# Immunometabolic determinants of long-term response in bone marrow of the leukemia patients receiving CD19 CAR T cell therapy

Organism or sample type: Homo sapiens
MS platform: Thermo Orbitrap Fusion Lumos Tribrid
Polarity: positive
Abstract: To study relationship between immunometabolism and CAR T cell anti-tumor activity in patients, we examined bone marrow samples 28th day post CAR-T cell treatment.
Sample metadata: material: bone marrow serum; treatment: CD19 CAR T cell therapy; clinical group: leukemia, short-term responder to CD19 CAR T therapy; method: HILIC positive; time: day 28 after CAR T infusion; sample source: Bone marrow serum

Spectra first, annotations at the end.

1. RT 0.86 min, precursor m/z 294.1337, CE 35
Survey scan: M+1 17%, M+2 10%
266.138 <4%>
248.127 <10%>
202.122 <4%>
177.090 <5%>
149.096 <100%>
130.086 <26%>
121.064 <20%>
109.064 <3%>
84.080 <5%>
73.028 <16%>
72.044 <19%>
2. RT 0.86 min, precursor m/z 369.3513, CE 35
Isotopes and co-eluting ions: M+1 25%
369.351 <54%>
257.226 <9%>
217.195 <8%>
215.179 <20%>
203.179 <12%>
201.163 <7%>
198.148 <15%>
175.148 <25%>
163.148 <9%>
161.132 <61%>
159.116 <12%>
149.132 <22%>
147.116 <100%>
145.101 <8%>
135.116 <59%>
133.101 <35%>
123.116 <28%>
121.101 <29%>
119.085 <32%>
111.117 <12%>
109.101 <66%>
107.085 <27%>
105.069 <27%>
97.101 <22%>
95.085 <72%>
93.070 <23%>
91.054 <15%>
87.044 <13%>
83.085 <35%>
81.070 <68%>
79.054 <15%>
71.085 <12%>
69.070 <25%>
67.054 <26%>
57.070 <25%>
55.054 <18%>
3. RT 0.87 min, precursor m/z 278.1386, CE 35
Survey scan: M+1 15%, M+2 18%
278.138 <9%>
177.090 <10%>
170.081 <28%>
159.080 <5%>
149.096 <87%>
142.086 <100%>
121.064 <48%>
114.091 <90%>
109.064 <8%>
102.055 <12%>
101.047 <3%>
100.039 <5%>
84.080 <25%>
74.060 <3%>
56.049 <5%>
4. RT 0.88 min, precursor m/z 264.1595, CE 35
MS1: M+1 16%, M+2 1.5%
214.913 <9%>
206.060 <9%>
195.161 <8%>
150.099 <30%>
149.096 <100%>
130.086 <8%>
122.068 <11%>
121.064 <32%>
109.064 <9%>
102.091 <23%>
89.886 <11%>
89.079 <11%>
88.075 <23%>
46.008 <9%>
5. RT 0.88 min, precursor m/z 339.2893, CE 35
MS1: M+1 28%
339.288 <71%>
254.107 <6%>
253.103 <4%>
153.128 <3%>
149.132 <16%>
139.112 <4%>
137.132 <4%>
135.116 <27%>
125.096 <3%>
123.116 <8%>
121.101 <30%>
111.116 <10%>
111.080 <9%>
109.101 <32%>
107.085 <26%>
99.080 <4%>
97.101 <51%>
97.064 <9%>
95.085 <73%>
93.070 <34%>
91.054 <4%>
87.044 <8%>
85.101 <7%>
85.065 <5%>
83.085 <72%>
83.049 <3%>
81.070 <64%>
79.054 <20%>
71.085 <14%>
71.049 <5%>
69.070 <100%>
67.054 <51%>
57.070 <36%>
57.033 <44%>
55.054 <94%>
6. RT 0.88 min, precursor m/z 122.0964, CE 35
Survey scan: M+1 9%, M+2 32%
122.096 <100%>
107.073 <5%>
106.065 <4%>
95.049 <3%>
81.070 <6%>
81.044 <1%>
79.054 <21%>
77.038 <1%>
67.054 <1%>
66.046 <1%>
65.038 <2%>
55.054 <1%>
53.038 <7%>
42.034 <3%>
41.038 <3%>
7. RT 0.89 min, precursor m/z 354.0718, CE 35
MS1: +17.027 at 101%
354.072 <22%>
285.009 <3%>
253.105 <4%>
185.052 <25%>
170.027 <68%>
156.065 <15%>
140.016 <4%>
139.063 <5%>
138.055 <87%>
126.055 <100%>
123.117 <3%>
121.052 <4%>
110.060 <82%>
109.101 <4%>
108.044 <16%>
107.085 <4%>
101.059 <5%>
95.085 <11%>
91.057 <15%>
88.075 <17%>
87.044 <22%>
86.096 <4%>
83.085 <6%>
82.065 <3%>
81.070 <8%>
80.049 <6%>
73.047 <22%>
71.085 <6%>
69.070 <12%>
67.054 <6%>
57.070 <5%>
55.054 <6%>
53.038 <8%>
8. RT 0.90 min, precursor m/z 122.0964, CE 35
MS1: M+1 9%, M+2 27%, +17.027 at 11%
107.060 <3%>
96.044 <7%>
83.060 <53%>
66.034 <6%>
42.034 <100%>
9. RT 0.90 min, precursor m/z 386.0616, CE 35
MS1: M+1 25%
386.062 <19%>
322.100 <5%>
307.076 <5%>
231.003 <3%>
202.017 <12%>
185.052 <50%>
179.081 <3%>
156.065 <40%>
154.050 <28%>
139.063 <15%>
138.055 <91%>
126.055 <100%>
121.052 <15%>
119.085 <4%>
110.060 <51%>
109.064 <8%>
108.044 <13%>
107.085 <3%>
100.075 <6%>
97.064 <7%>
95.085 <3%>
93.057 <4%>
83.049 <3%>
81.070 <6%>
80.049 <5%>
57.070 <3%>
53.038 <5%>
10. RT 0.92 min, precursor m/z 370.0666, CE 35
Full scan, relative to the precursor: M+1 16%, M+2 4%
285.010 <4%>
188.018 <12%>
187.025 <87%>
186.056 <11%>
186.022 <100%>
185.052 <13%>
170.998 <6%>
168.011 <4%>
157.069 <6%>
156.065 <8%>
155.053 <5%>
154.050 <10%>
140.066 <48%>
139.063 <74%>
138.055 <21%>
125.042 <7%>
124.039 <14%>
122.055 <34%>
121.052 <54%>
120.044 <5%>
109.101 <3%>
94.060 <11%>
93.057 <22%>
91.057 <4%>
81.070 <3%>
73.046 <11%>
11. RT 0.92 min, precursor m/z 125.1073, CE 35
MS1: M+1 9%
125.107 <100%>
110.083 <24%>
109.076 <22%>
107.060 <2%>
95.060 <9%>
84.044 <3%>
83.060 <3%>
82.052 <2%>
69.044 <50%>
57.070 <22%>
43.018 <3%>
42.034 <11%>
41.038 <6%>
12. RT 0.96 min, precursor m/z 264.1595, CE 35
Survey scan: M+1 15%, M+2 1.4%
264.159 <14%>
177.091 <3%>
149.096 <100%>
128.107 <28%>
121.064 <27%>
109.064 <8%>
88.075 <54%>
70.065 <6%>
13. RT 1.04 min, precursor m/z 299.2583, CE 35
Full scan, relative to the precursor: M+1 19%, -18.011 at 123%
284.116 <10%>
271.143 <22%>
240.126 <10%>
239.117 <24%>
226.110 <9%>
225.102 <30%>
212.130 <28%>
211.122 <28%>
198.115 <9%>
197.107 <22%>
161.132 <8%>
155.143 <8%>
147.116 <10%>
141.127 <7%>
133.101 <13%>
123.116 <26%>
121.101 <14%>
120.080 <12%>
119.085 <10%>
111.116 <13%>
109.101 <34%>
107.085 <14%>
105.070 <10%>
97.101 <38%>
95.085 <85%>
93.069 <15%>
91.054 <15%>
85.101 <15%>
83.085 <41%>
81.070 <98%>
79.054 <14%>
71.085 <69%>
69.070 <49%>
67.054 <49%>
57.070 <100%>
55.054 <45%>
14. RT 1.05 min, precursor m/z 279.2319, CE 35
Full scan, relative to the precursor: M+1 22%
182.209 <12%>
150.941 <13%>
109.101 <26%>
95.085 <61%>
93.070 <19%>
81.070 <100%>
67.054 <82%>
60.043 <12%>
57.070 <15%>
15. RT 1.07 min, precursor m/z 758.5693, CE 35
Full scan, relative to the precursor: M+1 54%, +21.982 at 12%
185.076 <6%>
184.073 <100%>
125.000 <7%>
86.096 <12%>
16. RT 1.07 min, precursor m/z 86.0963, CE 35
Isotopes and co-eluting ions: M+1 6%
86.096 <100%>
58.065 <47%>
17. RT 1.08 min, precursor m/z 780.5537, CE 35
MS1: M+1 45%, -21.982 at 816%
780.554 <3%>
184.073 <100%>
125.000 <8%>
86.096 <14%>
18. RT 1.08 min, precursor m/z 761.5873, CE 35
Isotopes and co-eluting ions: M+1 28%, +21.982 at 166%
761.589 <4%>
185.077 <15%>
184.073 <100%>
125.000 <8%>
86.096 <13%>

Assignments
1 (294.1337): Likely formula C15H19NO5 ([M+H]+, ion C15H20NO5+).
Assigned peaks: 72.044 C3H6NO+; 73.028 C3H5O2+; 84.080 C5H10N+; 121.064 C8H9O+; 130.086 C6H12NO2+; 149.096 C10H13O+; 177.090 C11H13O2+; 202.122 C13H16NO+ (loss of C2H4O4); 248.127 C14H18NO3+ (loss of CH2O2); 266.138 C14H20NO4+ (loss of CO)
2 (369.3513): The ion is C27H45+. Likely class: Steroids and steroid derivatives.
Assigned peaks: 55.054 C4H7+; 57.070 C4H9+; 67.054 C5H7+; 69.070 C5H9+; 71.085 C5H11+; 79.054 C6H7+; 81.070 C6H9+; 83.085 C6H11+; 91.054 C7H7+; 93.070 C7H9+; 95.085 C7H11+; 97.101 C7H13+; 105.069 C8H9+; 107.085 C8H11+; 109.101 C8H13+; 111.117 C8H15+; 119.085 C9H11+; 121.101 C9H13+; 123.116 C9H15+; 133.101 C10H13+; 135.116 C10H15+; 145.101 C11H13+; 147.116 C11H15+; 149.132 C11H17+; 159.116 C12H15+; 161.132 C12H17+; 163.148 C12H19+; 175.148 C13H19+; 201.163 C15H21+; 203.179 C15H23+; 215.179 C16H23+; 217.195 C16H25+; 257.226 C19H29+; 369.351 C27H45+ (precursor)
3 (278.1386): The ion is C15H20NO4+. Likely class: Carboxylic acids and derivatives. Confidence 0.99.
Assigned peaks: 56.049 C3H6N+; 84.080 C5H10N+; 100.039 C4H6NO2+; 102.055 C4H8NO2+; 109.064 C7H9O+; 114.091 C6H12NO+; 121.064 C8H9O+; 142.086 C7H12NO2+; 149.096 C10H13O+; 159.080 C11H11O+; 170.081 C8H12NO3+; 177.090 C11H13O2+; 278.138 C15H20NO4+ (precursor)
4 (264.1595): Likely formula C15H21NO3 ([M+H]+, ion C15H22NO3+).
Assigned peaks: 88.075 C4H10NO+; 102.091 C5H12NO+; 109.064 C7H9O+; 121.064 C8H9O+; 130.086 C6H12NO2+; 149.096 C10H13O+
Candidates for C15H21NO3 [M+H]+, with the chance of each: 2-(4-methoxyphenyl)-2-methyl-1-morpholin-4-ylpropan-1-one, COc1ccc(C(C)(C)C(=O)N2CCOCC2)cc1 (0.06); 1-(4-methoxyphenyl)-2-methyl-2-morpholin-4-ylpropan-1-one, COc1ccc(C(=O)C(C)(C)N2CCOCC2)cc1 (0.04); 2-(2-methoxyphenyl)-2-methyl-1-morpholin-4-ylpropan-1-one, COc1ccccc1C(C)(C)C(=O)N1CCOCC1 (0.03); not listed (0.87)
5 (339.2893): Likely formula C21H40O4 ([M+H-H2O]+, ion C21H39O3+). Likely class: Glycerolipids. Confidence 0.98.
Assigned peaks: 55.054 C4H7+; 57.033 C3H5O+; 57.070 C4H9+; 67.054 C5H7+; 69.070 C5H9+; 71.049 C4H7O+; 71.085 C5H11+; 79.054 C6H7+; 81.070 C6H9+; 83.085 C6H11+; 85.065 C5H9O+; 85.101 C6H13+; 87.044 C4H7O2+; 93.070 C7H9+; 95.085 C7H11+; 97.064 C6H9O+; 97.101 C7H13+; 107.085 C8H11+; 109.101 C8H13+; 111.080 C7H11O+; 111.116 C8H15+; 121.101 C9H13+; 123.116 C9H15+; 135.116 C10H15+; 149.132 C11H17+; 339.288 C21H39O3+ (precursor)
6 (122.0964): Likely formula C8H11N ([M+H]+, ion C8H12N+). Likely class: Pyridines and derivatives.
Assigned peaks: 41.038 C3H5+ (loss of C5H7N); 42.034 C2H4N+ (loss of C6H8); 53.038 C4H5+ (loss of C4H7N); 65.038 C5H5+ (loss of C3H7N); 79.054 C6H7+ (loss of C2H5N); 81.070 C6H9+ (loss of C2H3N); 106.065 C7H8N+ (loss of CH4); 107.073 C7H9N+•; 122.096 C8H12N+ (precursor)
Candidates for C8H11N [M+H]+, with the chance of each: 2,4,6-Trimethylpyridine, Cc1cc(C)nc(C)c1 (0.38); 2,3,6-trimethylpyridine, Cc1ccc(C)c(C)n1 (0.15); not listed (0.47)
7 (354.0718): [M+H]+ of C15H13F2N3O3S: 4'-O-Demethyl pantoprazole sulfide, COc1c(CSc2nc3ccc(OC(F)F)cc3[nH]2)[nH]ccc1=O, or an isomer much like it. Likely class: Benzimidazoles. Confidence 0.90.
Assigned peaks: 53.038 C4H5+; 55.054 C4H7+; 57.070 C4H9+; 67.054 C5H7+; 69.070 C5H9+; 71.085 C5H11+; 80.049 C5H6N+; 81.070 C6H9+; 83.085 C6H11+; 87.044 C4H7O2+; 88.075 C4H10NO+; 95.085 C7H11+; 101.059 C5H9O2+; 108.044 C6H6NO+; 110.060 C6H8NO+; 185.052 C8H7F2N2O+; 354.072 C15H14F2N3O3S+ (precursor)
Candidates for C15H13F2N3O3S [M+H]+, with the chance of each: 4'-O-Demethyl pantoprazole sulfide, COc1c(CSc2nc3ccc(OC(F)F)cc3[nH]2)[nH]ccc1=O (0.29); not listed (0.71)
8 (122.0964): Likely formula C8H11N ([M+H]+, ion C8H12N+).
Assigned peaks: 42.034 C2H4N+ (loss of C6H8); 66.034 C4H4N+ (loss of C4H8)
Candidates for C8H11N [M+H]+, with the chance of each: Phenethylamine, NCCc1ccccc1 (0.09); 2,6-Xylidine, Cc1cccc(C)c1N (0.04); not listed (0.87)
9 (386.0616): Likely formula C15H13F2N3O5S ([M+H]+, ion C15H14F2N3O5S+). Likely class: Benzimidazoles.
Assigned peaks: 53.038 C4H5+; 80.049 C5H6N+; 81.070 C6H9+; 97.064 C6H9O+; 100.075 C5H10NO+; 108.044 C6H6NO+; 109.064 C7H9O+; 110.060 C6H8NO+; 185.052 C8H7F2N2O+; 386.062 C15H14F2N3O5S+ (precursor)
Candidates for C15H13F2N3O5S [M+H]+, with the chance of each: COc1c(CS(=O)(=O)c2nc3ccc(OC(F)F)cc3[nH]2)[nH]ccc1=O (in silico) (0.18); not listed (0.82)
10 (370.0666): Likely formula C15H13F2N3O4S ([M+H]+, ion C15H14F2N3O4S+). Likely class: Benzimidazoles.
Assigned peaks: 93.057 C6H7N+•; 120.044 C7H6NO+; 124.039 C6H6NO2+; 185.052 C8H7F2N2O+; 186.056 C8H9FNO3+
Candidates for C15H13F2N3O4S [M+H]+, with the chance of each: COc1c(CS(=O)c2nc3ccc(OC(F)F)cc3[nH]2)[nH]ccc1=O (0.60); COc1ccnc(CS(=O)c2nc3ccc(OC(F)F)cc3[nH]2)c1O (in silico) (0.04); not listed (0.36)
11 (125.1073): The ion is C7H13N2+. Likely class: Azoles.
Assigned peaks: 41.038 C3H5+ (loss of C4H8N2); 42.034 C2H4N+ (loss of C5H9N); 57.070 C4H9+ (loss of C3H4N2); 69.044 C3H5N2+ (loss of C4H8); 83.060 C4H7N2+ (loss of C3H6); 95.060 C5H7N2+ (loss of C2H6); 109.076 C6H9N2+ (loss of CH4); 125.107 C7H13N2+ (precursor)
12 (264.1595): The ion is C15H22NO3+. Likely class: Organooxygen compounds.
Assigned peaks: 70.065 C4H8N+; 88.075 C4H10NO+; 109.064 C7H9O+; 121.064 C8H9O+; 128.107 C7H14NO+; 149.096 C10H13O+; 264.159 C15H22NO3+ (precursor)
13 (299.2583): Formula only (level 4): ion C18H35O3+; adduct uncertain.
Assigned peaks: 55.054 C4H7+; 57.070 C4H9+; 67.054 C5H7+; 69.070 C5H9+; 71.085 C5H11+; 79.054 C6H7+; 81.070 C6H9+; 83.085 C6H11+; 85.101 C6H13+; 91.054 C7H7+; 93.069 C7H9+; 95.085 C7H11+; 97.101 C7H13+; 105.070 C8H9+; 107.085 C8H11+; 109.101 C8H13+; 111.116 C8H15+; 119.085 C9H11+; 121.101 C9H13+; 123.116 C9H15+; 133.101 C10H13+; 141.127 C9H17O+; 147.116 C11H15+; 155.143 C10H19O+; 161.132 C12H17+
14 (279.2319): The ion is C18H31O2+. Likely class: Fatty Acyls.
Assigned peaks: 57.070 C4H9+; 67.054 C5H7+; 81.070 C6H9+; 93.070 C7H9+; 95.085 C7H11+; 109.101 C8H13+
15 (758.5693): phosphatidylcholine; PC 34:2; C42H80NO8P; [M+H]+.
Assigned peaks: 86.096 C5H12N+; 125.000 C2H6O4P+; 184.073 C5H15NO4P+
16 (86.0963): The ion is C5H12N+. Possibly formed in the source.
Assigned peaks: 58.065 C3H8N+ (loss of C2H4); 86.096 C5H12N+ (precursor)
17 (780.5537): The ion is C42H80NNaO8P+. Likely class: Glycerophospholipids. Another ion of the same compound would help confirm this. Confidence 0.98.
Assigned peaks: 86.096 C5H12N+; 780.554 C42H80NNaO8P+ (precursor)
18 (761.5873): No annotation.
